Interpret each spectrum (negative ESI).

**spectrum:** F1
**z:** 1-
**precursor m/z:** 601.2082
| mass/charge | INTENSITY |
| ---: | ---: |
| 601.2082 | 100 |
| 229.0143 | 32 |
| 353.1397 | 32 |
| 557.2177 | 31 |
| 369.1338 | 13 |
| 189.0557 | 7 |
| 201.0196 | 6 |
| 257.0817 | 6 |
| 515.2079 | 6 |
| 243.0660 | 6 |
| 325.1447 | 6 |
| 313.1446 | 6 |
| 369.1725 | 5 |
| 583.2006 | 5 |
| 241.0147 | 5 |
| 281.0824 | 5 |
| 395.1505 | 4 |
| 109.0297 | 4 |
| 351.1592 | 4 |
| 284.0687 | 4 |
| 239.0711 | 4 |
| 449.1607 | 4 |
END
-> C34H33O10-; most likely C34H34O10 as [M-H]-. No structure assigned. (p = 0.95). Collision energy 27.5.
Annotated peaks: 109.0297 C6H5O2- | 189.0557 C11H9O3- | 239.0711 C15H11O3- | 243.0660 C14H11O4- | 257.0817 C15H13O4- | 281.0824 C17H13O4- | 284.0687 C16H12O5-• | 313.1446 C19H21O4- | 325.1447 C20H21O4- | 351.1592 C22H23O4- | 353.1397 C21H21O5- | 369.1338 C21H21O6- | 369.1725 C22H25O5- | 395.1505 C23H23O6- | 449.1607 C26H25O7- | 515.2079 C31H31O7- loss of C3H2O3 | 557.2177 C33H33O8- loss of CO2 | 583.2006 C34H31O9- loss of H2O | 601.2082 C34H33O10- (precursor)

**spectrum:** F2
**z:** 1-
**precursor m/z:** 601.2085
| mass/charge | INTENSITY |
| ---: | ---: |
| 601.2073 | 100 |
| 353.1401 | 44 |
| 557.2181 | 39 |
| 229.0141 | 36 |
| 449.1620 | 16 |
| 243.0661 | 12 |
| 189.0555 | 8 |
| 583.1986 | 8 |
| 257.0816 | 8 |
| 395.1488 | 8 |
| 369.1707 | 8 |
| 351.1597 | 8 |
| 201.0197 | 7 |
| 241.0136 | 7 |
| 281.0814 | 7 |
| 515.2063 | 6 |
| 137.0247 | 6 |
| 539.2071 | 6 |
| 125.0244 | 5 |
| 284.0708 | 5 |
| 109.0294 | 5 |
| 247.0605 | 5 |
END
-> C34H33O10-; most likely C34H34O10 as [M-H]-. No structure assigned. (p = 0.97). Collision energy 27.5.
Annotated peaks: 109.0294 C6H5O2- | 125.0244 C6H5O3- | 137.0247 C7H5O3- | 189.0555 C11H9O3- | 243.0661 C14H11O4- | 247.0605 C13H11O5- | 257.0816 C15H13O4- | 281.0814 C17H13O4- | 351.1597 C22H23O4- | 353.1401 C21H21O5- | 369.1707 C22H25O5- | 395.1488 C23H23O6- | 449.1620 C26H25O7- | 515.2063 C31H31O7- loss of C3H2O3 | 539.2071 C33H31O7- loss of CH2O3 | 557.2181 C33H33O8- loss of CO2 | 583.1986 C34H31O9- loss of H2O | 601.2073 C34H33O10- (precursor)

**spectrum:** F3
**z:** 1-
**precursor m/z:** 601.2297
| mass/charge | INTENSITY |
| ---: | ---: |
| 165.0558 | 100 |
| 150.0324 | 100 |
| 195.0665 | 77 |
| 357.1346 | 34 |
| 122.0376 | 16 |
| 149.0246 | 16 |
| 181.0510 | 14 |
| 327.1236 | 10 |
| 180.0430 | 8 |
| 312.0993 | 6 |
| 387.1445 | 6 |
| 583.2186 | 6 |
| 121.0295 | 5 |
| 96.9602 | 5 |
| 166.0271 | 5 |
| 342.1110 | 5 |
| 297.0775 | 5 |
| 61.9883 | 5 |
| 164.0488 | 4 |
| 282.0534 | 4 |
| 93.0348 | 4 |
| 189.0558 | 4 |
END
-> C31H37O12-; most likely C31H38O12 as [M-H]-. No structure assigned. (p = 0.99). Collision energy 27.5.
Annotated peaks: 93.0348 C6H5O- | 121.0295 C7H5O2- | 122.0376 C7H6O2-• | 149.0246 C8H5O3- | 150.0324 C8H6O3-• | 165.0558 C9H9O3- | 181.0510 C9H9O4- | 189.0558 C11H9O3- | 195.0665 C10H11O4- | 297.0775 C17H13O5- | 327.1236 C19H19O5- | 357.1346 C20H21O6- | 387.1445 C21H23O7- | 583.2186 C31H35O11- loss of H2O
Ranked candidates for C31H38O12 [M-H]-: COc1cc(C(O)C(CO)Oc2c(OC)cc(C3OCC(C(O)c4ccc(O)c(OC)c4)C3CO)cc2OC)ccc1O (in silico), p=0.13 | other, p=0.87

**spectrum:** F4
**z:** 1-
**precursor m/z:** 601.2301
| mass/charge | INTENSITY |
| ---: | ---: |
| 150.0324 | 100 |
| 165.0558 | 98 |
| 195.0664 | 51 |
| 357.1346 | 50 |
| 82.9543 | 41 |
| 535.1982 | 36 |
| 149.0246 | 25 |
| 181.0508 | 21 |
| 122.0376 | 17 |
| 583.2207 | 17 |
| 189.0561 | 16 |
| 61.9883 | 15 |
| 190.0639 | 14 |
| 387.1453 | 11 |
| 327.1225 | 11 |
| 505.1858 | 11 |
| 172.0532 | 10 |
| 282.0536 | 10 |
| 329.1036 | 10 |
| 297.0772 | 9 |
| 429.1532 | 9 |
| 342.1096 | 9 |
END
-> Composition C31H37O12-; not identified further. (p = 0.99). Collision energy 27.5.
Annotated peaks: 122.0376 C7H6O2-• | 149.0246 C8H5O3- | 150.0324 C8H6O3-• | 165.0558 C9H9O3- | 172.0532 C11H8O2-• | 181.0508 C9H9O4- | 189.0561 C11H9O3- | 190.0639 C11H10O3-• | 195.0664 C10H11O4- | 297.0772 C17H13O5- | 329.1036 C18H17O6- | 357.1346 C20H21O6- | 387.1453 C21H23O7- | 505.1858 C29H29O8- loss of C2H8O4 | 535.1982 C30H31O9- loss of CH6O3 | 583.2207 C31H35O11- loss of H2O

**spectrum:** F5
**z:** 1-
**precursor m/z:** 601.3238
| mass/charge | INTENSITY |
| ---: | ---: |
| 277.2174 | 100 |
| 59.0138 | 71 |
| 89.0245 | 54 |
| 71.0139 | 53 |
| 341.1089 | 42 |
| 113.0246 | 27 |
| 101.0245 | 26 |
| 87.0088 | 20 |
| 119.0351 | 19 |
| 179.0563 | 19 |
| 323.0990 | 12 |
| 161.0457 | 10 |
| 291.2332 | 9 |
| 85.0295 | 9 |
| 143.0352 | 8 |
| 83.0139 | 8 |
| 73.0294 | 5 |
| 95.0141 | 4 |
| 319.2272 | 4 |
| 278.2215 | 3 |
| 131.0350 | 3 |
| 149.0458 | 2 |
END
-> C30H49O12-; most likely C30H50O12 as [M-H]-. No structure assigned. (p = 0.98). Collision energy 27.5.
Annotated peaks: 59.0138 C2H3O2- | 71.0139 C3H3O2- | 73.0294 C3H5O2- | 83.0139 C4H3O2- | 85.0295 C4H5O2- | 87.0088 C3H3O3- | 89.0245 C3H5O3- | 101.0245 C4H5O3- | 113.0246 C5H5O3- | 119.0351 C4H7O4- | 143.0352 C6H7O4- | 161.0457 C6H9O5- | 179.0563 C6H11O6- | 277.2174 C18H29O2- | 291.2332 C19H31O2- | 323.0990 C12H19O10- | 341.1089 C12H21O11-
Ranked candidates for C30H50O12 [M-H]-: CCC=CCC=CCC=CCCCCCCCC(=O)OCC1OC(OC2(CO)OC(CO)C(O)C2O)C(O)C(O)C1O, p=0.11 | CCC=CCC=CCC=CCCCCCCCC(=O)OCC1OC(CO)(OC2OC(CO)C(O)C(O)C2O)C(O)C1O, p=0.04 | other, p=0.85

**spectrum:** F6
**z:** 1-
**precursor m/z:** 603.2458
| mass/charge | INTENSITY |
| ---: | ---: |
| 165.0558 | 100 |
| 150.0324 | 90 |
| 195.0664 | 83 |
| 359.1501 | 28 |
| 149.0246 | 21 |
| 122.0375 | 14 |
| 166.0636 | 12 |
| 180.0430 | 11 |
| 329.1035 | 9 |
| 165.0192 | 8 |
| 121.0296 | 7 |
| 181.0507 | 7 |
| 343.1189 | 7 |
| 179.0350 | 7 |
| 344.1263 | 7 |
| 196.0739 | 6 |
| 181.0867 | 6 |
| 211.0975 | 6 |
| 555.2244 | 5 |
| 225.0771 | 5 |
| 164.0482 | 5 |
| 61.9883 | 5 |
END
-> C31H39O12-; most likely C31H40O12 as [M-H]-. No structure assigned. Class: Dibenzylbutane lignans. (p = 0.98). Collision energy 27.5.
Annotated peaks: 121.0296 C7H5O2- | 122.0375 C7H6O2-• | 149.0246 C8H5O3- | 150.0324 C8H6O3-• | 165.0192 C8H5O4- | 165.0558 C9H9O3- | 166.0636 C9H10O3-• | 179.0350 C9H7O4- | 180.0430 C9H8O4-• | 181.0507 C9H9O4- | 181.0867 C10H13O3- | 195.0664 C10H11O4- | 211.0975 C11H15O4- | 225.0771 C11H13O5- | 329.1035 C18H17O6- | 343.1189 C19H19O6- | 359.1501 C20H23O6- | 555.2244 C30H35O10- loss of CH4O2
Ranked candidates for C31H40O12 [M-H]-: COc1cc(C(O)C(CO)Oc2ccc(C(O)C(CO)Oc3c(OC)cc(CCCO)cc3OC)cc2OC)ccc1O, p=0.18 | COc1cc(C(O)C(CO)Oc2c(OC)cc(C(O)C(CO)Oc3ccc(CCCO)cc3OC)cc2OC)ccc1O (in silico), p=0.11 | other, p=0.71

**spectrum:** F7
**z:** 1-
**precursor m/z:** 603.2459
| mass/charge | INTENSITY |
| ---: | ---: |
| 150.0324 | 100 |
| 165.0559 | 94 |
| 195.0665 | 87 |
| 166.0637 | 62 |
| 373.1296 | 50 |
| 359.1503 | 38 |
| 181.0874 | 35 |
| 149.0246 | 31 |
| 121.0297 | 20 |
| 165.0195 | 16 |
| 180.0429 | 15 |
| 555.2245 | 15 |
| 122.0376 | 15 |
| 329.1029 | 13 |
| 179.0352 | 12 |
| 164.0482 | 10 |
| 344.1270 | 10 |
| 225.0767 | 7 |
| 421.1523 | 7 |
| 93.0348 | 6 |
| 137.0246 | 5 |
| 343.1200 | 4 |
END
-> C31H39O12-; most likely C31H40O12 as [M-H]-. No structure assigned. Class: Dibenzylbutane lignans. (p = 0.98). Collision energy 27.5.
Annotated peaks: 93.0348 C6H5O- | 121.0297 C7H5O2- | 122.0376 C7H6O2-• | 137.0246 C7H5O3- | 149.0246 C8H5O3- | 150.0324 C8H6O3-• | 165.0195 C8H5O4- | 165.0559 C9H9O3- | 166.0637 C9H10O3-• | 179.0352 C9H7O4- | 180.0429 C9H8O4-• | 181.0874 C10H13O3- | 195.0665 C10H11O4- | 225.0767 C11H13O5- | 329.1029 C18H17O6- | 343.1200 C19H19O6- | 359.1503 C20H23O6- | 373.1296 C20H21O7- | 421.1523 C21H25O9- | 555.2245 C30H35O10- loss of CH4O2
Ranked candidates for C31H40O12 [M-H]-: COc1cc(C(O)C(CO)Oc2ccc(C(O)C(CO)Oc3c(OC)cc(CCCO)cc3OC)cc2OC)ccc1O, p=0.18 | COc1cc(C(O)C(CO)Oc2c(OC)cc(C(O)C(CO)Oc3ccc(CCCO)cc3OC)cc2OC)ccc1O (in silico), p=0.11 | other, p=0.71

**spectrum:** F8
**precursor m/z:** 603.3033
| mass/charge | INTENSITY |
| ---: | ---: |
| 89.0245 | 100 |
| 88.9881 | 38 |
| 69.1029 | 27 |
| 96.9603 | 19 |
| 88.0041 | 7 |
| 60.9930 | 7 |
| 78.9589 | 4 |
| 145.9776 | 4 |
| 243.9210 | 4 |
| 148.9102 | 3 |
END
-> No confident match or formula. Collision energy 27.5.

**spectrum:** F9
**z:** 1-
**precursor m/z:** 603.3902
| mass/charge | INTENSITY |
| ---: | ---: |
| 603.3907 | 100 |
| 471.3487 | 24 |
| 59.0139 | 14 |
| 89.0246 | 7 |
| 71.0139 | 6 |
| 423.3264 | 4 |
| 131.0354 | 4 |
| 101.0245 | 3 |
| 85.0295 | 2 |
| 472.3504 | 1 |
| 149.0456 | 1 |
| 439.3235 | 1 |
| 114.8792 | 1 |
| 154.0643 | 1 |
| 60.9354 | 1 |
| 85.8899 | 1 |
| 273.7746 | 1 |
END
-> C35H55O8-; most likely C35H56O8 as [M-H]-. No structure assigned. Class: Prenol lipids. (p = 0.99). Collision energy 27.5.
Annotated peaks: 59.0139 C2H3O2- | 71.0139 C3H3O2- | 85.0295 C4H5O2- | 89.0246 C3H5O3- | 101.0245 C4H5O3- | 131.0354 C5H7O4- | 149.0456 C5H9O5- | 423.3264 C29H43O2- | 471.3487 C30H47O4- | 603.3907 C35H55O8- (precursor)
Ranked candidates for C35H56O8 [M-H]-: Cauloside A, CC1(C)CCC2(C(=O)O)CCC3(C)C(=CCC4C5(C)CCC(OC6OCC(O)C(O)C6O)C(C)(CO)C5CCC43C)C2C1, p=0.25 | CC1CCC2(C(=O)O)CCC3(C)C(=CCC4C5(C)CCC(O)C(C)(COC6OCC(O)C(O)C6O)C5CCC43C)C2C1C, p=0.03 | other, p=0.72

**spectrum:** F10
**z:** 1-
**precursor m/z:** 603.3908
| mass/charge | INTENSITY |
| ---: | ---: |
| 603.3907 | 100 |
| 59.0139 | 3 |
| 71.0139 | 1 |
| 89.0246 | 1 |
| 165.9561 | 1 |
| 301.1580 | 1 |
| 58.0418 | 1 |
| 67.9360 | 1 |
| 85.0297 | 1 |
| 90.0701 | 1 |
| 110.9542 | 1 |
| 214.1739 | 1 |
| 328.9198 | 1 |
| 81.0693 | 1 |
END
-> Composition C35H55O8-; not identified further. (p = 0.98). Collision energy 27.5.
Annotated peaks: 59.0139 C2H3O2- | 71.0139 C3H3O2- | 85.0297 C4H5O2- | 89.0246 C3H5O3- | 214.1739 C16H22-• | 603.3907 C35H55O8- (precursor)

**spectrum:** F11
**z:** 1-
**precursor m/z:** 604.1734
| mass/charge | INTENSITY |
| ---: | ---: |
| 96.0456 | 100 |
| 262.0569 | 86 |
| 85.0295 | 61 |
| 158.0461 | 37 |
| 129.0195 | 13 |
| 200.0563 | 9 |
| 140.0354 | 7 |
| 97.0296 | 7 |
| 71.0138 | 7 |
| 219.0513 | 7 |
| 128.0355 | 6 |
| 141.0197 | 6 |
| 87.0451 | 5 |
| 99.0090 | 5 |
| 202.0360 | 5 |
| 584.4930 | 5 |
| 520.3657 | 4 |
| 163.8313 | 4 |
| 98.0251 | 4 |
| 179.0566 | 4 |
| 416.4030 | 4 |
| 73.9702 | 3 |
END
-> Composition C21H34NO19-; not identified further. (p = 0.97). Collision energy 27.5.
Annotated peaks: 71.0138 C3H3O2- | 85.0295 C4H5O2- | 87.0451 C4H7O2- | 96.0456 C5H6NO- | 97.0296 C5H5O2- | 99.0090 C4H3O3- | 128.0355 C5H6NO3- | 129.0195 C5H5O4- | 140.0354 C6H6NO3- | 141.0197 C6H5O4- | 158.0461 C6H8NO4- | 200.0563 C8H10NO5- | 202.0360 C7H8NO6- | 219.0513 C8H11O7- | 262.0569 C9H12NO8-

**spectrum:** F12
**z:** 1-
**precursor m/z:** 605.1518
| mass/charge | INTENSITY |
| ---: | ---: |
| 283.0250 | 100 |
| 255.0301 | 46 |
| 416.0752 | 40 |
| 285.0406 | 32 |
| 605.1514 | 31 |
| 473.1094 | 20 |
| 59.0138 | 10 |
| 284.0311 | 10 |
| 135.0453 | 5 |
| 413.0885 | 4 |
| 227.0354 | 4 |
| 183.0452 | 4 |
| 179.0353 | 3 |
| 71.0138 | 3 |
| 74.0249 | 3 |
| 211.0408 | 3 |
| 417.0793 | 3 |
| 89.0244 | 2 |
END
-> C28H29O15-; most likely C28H30O15 as [M-H]-. No structure assigned. Class: Flavonoids. (p = 0.93). Collision energy 27.5.
Annotated peaks: 59.0138 C2H3O2- | 135.0453 C8H7O2- | 285.0406 C15H9O6- | 413.0885 C21H17O9- | 416.0752 C20H16O10-• | 473.1094 C23H21O11- | 605.1514 C28H29O15- (precursor)
Ranked candidates for C28H30O15 [M-H]-: CC(=O)OCC1OC(Oc2c(-c3ccc(O)cc3)oc3cc(OC4OC(C)C(O)C(O)C4O)cc(O)c3c2=O)C(O)C1O, p=0.06 | CC(=O)OC1C(CO)OC(Oc2c(-c3ccc(O)cc3)oc3cc(OC4OC(C)C(O)C(O)C4O)cc(O)c3c2=O)C1O, p=0.05 | CC(=O)OCC1(O)COC(Oc2c(-c3ccc(O)cc3)oc3cc(OC4OC(C)C(O)C(O)C4O)cc(O)c3c2=O)C1O, p=0.04 | other, p=0.85

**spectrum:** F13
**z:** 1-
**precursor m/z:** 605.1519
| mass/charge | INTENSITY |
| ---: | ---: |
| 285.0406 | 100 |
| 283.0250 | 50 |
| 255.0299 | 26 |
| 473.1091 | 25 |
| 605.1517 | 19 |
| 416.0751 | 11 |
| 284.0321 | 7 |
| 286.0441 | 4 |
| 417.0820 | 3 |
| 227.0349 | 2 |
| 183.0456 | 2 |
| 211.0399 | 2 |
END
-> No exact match. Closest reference: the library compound, CC(=O)OC1C(C)OC(Oc2c(-c3ccc(O)cc3)oc3cc(OC4OC(C)C(O)C(O)C4O)cc(O)c3c2=O)C(O)C1O ([M-H]- 619.1668), shifted by -14.0157 (-CH2). Formula C28H30O15, [M-H]-. Suggests one CH2 fewer (demethylated form or lower homolog). The formula is firmer than the structure. Collision energy 27.5.
Annotated peaks: 227.0349 C13H7O4- | 285.0406 C15H9O6- | 416.0751 C20H16O10-• | 417.0820 C20H17O10- | 605.1517 C28H29O15- (precursor)

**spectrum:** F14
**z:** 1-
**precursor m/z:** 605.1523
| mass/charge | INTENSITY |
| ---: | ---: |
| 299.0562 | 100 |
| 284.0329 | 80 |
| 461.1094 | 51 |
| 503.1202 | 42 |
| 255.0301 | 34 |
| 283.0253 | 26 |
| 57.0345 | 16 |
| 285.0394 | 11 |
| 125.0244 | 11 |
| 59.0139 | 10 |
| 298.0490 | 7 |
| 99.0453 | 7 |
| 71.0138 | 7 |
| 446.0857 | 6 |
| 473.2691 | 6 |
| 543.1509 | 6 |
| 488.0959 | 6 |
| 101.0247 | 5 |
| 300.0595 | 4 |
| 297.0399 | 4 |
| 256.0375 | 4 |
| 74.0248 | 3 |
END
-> C28H29O15-; most likely C28H30O15 as [M-H]-. No structure assigned. (p = 0.98). Collision energy 27.5.
Annotated peaks: 57.0345 C3H5O- | 59.0139 C2H3O2- | 71.0138 C3H3O2- | 99.0453 C5H7O2- | 101.0247 C4H5O3- | 125.0244 C6H5O3- | 284.0329 C15H8O6-• | 285.0394 C15H9O6- | 297.0399 C16H9O6- | 299.0562 C16H11O6- | 461.1094 C22H21O11- | 503.1202 C24H23O12- | 543.1509 C27H27O12- loss of CH2O3

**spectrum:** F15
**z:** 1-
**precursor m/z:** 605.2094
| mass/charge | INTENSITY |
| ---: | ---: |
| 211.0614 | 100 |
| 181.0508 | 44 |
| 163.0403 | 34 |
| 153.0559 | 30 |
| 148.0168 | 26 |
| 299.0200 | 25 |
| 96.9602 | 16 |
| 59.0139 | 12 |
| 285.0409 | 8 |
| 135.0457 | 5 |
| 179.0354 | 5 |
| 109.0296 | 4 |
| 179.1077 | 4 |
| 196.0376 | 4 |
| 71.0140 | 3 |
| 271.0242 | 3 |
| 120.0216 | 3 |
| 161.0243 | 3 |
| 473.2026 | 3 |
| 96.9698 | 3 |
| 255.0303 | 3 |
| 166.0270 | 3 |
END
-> Best formula C26H38O16 as [M-H]-; not identified further. Collision energy 27.5.
Annotated peaks: 59.0139 C2H3O2- | 109.0296 C6H5O2- | 135.0457 C8H7O2- | 153.0559 C8H9O3- | 163.0403 C9H7O3- | 179.0354 C9H7O4- | 181.0508 C9H9O4- | 211.0614 C10H11O5- | 285.0409 C15H9O6-

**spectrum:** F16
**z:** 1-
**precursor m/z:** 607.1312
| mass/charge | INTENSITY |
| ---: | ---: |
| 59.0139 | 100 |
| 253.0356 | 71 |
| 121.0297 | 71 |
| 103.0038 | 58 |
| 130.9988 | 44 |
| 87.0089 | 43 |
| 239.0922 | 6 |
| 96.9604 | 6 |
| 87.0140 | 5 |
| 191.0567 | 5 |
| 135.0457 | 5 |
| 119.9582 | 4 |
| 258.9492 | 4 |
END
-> Ion formula probably C27H27O16-. (p = 0.78). Collision energy 27.5.
Annotated peaks: 59.0139 C2H3O2- | 87.0089 C3H3O3- | 103.0038 C3H3O4- | 121.0297 C7H5O2- | 130.9988 C4H3O5- | 135.0457 C8H7O2- | 191.0567 C7H11O6- | 239.0922 C12H15O5- | 253.0356 C11H9O7-

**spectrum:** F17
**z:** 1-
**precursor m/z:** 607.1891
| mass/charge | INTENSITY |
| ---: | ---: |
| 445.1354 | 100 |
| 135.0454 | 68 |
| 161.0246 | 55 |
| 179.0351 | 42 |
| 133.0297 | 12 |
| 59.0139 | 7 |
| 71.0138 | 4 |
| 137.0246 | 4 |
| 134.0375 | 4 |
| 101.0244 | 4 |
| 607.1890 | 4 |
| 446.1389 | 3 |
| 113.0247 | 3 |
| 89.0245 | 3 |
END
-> C25H35O17-; most likely C25H36O17 as [M-H]-. No structure assigned. (p = 0.99). Collision energy 27.5.
Annotated peaks: 59.0139 C2H3O2- | 71.0138 C3H3O2- | 133.0297 C8H5O2- | 135.0454 C8H7O2- | 137.0246 C7H5O3- | 161.0246 C9H5O3- | 179.0351 C9H7O4- | 445.1354 C19H25O12- | 607.1890 C25H35O17- (precursor)

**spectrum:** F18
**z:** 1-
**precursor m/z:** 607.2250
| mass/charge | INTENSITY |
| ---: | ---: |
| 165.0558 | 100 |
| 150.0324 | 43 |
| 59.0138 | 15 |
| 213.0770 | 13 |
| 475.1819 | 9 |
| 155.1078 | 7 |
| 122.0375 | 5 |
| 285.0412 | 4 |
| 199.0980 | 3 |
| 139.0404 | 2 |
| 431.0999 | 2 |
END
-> Level 4: C26H39O16-. Collision energy 27.5.
Annotated peaks: 59.0138 C2H3O2- | 150.0324 C8H6O3-• | 155.1078 C9H15O2- | 165.0558 C9H9O3- | 213.0770 C10H13O5- | 475.1819 C21H31O12-

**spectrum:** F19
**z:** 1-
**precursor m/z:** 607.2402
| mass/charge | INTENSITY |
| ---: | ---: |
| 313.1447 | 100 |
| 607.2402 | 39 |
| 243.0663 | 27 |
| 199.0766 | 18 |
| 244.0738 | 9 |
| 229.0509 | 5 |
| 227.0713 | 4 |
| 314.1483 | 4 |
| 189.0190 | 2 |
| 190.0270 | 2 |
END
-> C30H39O13-; most likely C30H40O13 as [M-H]-. No structure assigned. (p = 0.99). Collision energy 27.5.
Annotated peaks: 199.0766 C13H11O2- | 229.0509 C13H9O4- | 243.0663 C14H11O4- | 313.1447 C19H21O4- | 607.2402 C30H39O13- (precursor)

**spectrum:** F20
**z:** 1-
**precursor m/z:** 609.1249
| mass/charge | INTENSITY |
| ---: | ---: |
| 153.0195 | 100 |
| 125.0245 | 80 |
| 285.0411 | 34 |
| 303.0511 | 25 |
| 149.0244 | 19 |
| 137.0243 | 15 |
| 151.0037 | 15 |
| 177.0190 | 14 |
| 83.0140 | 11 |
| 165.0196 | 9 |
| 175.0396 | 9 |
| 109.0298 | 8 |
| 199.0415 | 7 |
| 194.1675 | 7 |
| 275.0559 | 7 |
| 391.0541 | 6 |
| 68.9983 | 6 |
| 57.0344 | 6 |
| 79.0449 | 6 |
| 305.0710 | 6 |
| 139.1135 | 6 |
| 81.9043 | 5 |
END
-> C30H25O14-; most likely C30H26O14 as [M-H]-. No structure assigned. Class: Flavonoids. (p = 0.95). Collision energy 27.5.
Annotated peaks: 57.0344 C3H5O- | 68.9983 C3HO2- | 83.0140 C4H3O2- | 109.0298 C6H5O2- | 125.0245 C6H5O3- | 137.0243 C7H5O3- | 149.0244 C8H5O3- | 153.0195 C7H5O4- | 165.0196 C8H5O4- | 175.0396 C10H7O3- | 177.0190 C9H5O4- | 275.0559 C14H11O6- | 285.0411 C15H9O6- | 303.0511 C15H11O7- | 391.0541 C14H15O13-
Ranked candidates for C30H26O14 [M-H]-: Prodelphiniline, Oc1cc(O)c2c(c1)OC(c1ccc(O)c(O)c1)C(OC1(c3cc(O)c(O)c(O)c3)Oc3cc(O)cc(O)c3C(O)C1O)C2, p=0.09 | Oc1cc(O)c2c(c1)OC(c1ccc(O)c(O)c1)C(OC1(c3ccc(O)c(O)c3)Oc3cc(O)cc(O)c3C(O)C1O)C2O (in silico), p=0.05 | Oc1cc(O)c2c(c1)C(c1c(O)cc(O)c3c1OC(c1cc(O)c(O)c(O)c1)C(O)C3)C(O)C(c1cc(O)c(O)c(O)c1)O2, p=0.04 | other, p=0.82

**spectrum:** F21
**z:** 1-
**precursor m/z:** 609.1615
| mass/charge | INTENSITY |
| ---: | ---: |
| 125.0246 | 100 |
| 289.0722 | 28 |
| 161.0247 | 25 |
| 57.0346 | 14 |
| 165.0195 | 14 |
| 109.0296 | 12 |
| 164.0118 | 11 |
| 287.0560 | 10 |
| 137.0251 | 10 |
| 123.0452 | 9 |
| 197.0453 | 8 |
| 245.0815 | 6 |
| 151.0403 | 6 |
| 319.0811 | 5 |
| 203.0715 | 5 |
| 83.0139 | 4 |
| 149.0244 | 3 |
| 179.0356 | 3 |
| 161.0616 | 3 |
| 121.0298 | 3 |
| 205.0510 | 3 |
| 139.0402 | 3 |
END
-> C31H29O13-; most likely C31H30O13 as [M-H]-. No structure assigned. (p = 0.99). Collision energy 27.5.
Annotated peaks: 57.0346 C3H5O- | 83.0139 C4H3O2- | 109.0296 C6H5O2- | 123.0452 C7H7O2- | 125.0246 C6H5O3- | 137.0251 C7H5O3- | 151.0403 C8H7O3- | 161.0247 C9H5O3- | 165.0195 C8H5O4- | 197.0453 C9H9O5- | 203.0715 C12H11O3- | 245.0815 C14H13O4- | 287.0560 C15H11O6- | 289.0722 C15H13O6-

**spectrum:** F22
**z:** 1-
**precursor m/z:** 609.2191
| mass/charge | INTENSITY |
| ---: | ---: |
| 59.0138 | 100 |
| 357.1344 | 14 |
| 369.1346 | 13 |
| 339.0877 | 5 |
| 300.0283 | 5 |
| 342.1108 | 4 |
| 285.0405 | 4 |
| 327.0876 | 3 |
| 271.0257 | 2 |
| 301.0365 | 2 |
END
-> Formula only (level 4): C29H38O14, [M-H]-. Collision energy 27.5.
Annotated peaks: 59.0138 C2H3O2- | 339.0877 C19H15O6- | 357.1344 C20H21O6- | 369.1346 C21H21O6-

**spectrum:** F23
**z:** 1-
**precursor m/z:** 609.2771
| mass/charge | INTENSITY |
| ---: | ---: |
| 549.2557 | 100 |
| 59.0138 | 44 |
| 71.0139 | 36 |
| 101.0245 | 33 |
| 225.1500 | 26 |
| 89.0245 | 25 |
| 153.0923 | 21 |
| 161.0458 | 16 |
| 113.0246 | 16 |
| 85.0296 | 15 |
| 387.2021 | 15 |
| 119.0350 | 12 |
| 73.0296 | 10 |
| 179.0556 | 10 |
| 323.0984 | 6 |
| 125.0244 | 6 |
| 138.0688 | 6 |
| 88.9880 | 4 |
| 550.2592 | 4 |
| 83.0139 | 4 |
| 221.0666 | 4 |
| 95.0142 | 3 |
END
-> Composition C27H45O15-; not identified further. (p = 0.99). Collision energy 27.5.
Annotated peaks: 59.0138 C2H3O2- | 71.0139 C3H3O2- | 73.0296 C3H5O2- | 85.0296 C4H5O2- | 88.9880 C2HO4- | 89.0245 C3H5O3- | 101.0245 C4H5O3- | 113.0246 C5H5O3- | 119.0350 C4H7O4- | 125.0244 C6H5O3- | 153.0923 C9H13O2- | 161.0458 C6H9O5- | 179.0556 C6H11O6- | 225.1500 C13H21O3- | 323.0984 C12H19O10- | 387.2021 C19H31O8- | 549.2557 C25H41O13- loss of C2H4O2

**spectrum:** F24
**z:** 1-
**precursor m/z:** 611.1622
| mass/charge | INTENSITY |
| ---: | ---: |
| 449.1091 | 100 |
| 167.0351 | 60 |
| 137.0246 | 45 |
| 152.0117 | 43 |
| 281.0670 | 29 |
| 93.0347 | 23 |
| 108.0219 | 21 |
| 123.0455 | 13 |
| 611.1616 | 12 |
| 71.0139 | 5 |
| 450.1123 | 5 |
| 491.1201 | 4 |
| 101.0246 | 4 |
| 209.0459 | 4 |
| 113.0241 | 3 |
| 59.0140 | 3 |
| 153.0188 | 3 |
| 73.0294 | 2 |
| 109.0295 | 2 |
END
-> C27H31O16-; most likely C27H32O16 as [M-H]-. No structure assigned. Class: Tannins. (p = 1.00). Collision energy 27.5.
Annotated peaks: 71.0139 C3H3O2- | 93.0347 C6H5O- | 108.0219 C6H4O2-• | 123.0455 C7H7O2- | 137.0246 C7H5O3- | 152.0117 C7H4O4-• | 167.0351 C8H7O4- | 281.0670 C13H13O7- | 449.1091 C21H21O11- | 491.1201 C23H23O12- | 611.1616 C27H31O16- (precursor)

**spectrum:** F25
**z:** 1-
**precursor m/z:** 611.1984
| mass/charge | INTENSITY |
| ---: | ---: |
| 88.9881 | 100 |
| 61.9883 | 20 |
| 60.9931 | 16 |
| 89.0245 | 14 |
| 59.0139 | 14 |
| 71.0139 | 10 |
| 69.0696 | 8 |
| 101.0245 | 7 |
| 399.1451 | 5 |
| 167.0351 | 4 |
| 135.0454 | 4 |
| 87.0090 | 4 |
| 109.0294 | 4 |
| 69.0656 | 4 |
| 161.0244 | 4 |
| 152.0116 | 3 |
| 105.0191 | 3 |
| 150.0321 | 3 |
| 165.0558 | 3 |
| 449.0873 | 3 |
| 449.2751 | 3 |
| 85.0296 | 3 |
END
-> Composition C28H35O15-; not identified further. (p = 0.91). Collision energy 27.5.
Annotated peaks: 59.0139 C2H3O2- | 60.9931 CHO3- | 71.0139 C3H3O2- | 88.9881 C2HO4- | 89.0245 C3H5O3- | 101.0245 C4H5O3- | 167.0351 C8H7O4- | 399.1451 C22H23O7-

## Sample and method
Study organism: Clematis chinensis
Instrument: Q Exactive
Dataset: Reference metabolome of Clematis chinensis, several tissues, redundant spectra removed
